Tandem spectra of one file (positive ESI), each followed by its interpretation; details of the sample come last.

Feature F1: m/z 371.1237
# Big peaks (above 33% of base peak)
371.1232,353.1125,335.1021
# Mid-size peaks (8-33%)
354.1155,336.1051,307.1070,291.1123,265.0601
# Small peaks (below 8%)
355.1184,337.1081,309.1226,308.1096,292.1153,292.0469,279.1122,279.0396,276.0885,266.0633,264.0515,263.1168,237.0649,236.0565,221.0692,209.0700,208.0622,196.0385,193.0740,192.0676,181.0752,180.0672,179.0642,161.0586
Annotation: Fragments: 353.1125 C19H17N2O5+, 335.1021 C19H15N2O4+, 307.1070 C18H15N2O3+, 291.1123 C18H15N2O2+, 265.0601 C15H9N2O3+, 237.0649 C14H9N2O2+. Composition C19H19N2O6+; not identified further. RT = 2.8 min

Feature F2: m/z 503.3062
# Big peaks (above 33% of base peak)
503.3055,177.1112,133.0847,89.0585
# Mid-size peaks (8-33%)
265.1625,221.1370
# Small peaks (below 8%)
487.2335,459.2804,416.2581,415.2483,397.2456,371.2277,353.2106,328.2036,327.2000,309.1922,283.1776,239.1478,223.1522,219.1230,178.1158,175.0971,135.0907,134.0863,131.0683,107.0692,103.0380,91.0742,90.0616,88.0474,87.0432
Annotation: Fragments: 459.2804 C20H43O11+, 265.1625 C12H25O6+, 221.1370 C10H21O5+, 177.1112 C8H17O4+, 133.0847 C6H13O3+, 87.0432 C4H7O2+. [M+H]+ of undecaethylene glycol (C22H46O12); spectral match. OCCOCCOCCOCCOCCOCCOCCOCCOCCOCCOCCO. RT = 2.8 min

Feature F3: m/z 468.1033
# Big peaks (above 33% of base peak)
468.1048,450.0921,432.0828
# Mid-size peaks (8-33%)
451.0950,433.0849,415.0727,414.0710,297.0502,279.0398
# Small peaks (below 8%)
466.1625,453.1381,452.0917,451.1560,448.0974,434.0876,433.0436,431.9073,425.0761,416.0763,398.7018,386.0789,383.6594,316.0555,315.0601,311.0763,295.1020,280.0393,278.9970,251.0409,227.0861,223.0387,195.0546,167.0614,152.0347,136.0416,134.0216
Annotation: Formula only (level 4): ion C21H13F3N7O3+; adduct uncertain. RT = 2.8 min

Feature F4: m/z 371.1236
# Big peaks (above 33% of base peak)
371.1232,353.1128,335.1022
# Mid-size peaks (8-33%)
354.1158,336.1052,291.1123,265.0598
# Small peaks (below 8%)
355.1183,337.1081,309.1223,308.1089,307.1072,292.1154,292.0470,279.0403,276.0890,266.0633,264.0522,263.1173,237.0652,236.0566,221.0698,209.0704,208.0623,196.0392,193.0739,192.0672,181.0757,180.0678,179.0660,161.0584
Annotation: Fragment formulas: 353.1128 C19H17N2O5+, 335.1022 C19H15N2O4+, 291.1123 C18H15N2O2+. Composition C19H19N2O6+; not identified further. RT = 2.8 min

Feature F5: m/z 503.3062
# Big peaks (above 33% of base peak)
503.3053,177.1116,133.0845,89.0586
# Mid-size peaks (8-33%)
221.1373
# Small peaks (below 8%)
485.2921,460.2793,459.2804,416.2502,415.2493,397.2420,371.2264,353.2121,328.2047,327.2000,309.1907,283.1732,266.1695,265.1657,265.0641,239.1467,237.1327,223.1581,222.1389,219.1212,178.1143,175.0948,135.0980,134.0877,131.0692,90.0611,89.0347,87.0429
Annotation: Peaks explained: 177.1116 C8H17O4+, 89.0586 C4H9O2+. [M+H]+, C22H46O12, OCCOCCOCCOCCOCCOCCOCCOCCOCCOCCOCCO, undecaethylene glycol [level 2]. (Organic oxygen compounds > Organooxygen compounds). RT = 2.8 min

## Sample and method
Sample origin: Homo sapiens
Instrument: maXis
Study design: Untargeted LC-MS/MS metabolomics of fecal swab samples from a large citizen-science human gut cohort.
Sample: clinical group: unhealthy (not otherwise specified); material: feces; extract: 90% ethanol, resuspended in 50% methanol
Project: AmericanGut3K dataset
Keywords: Fecal
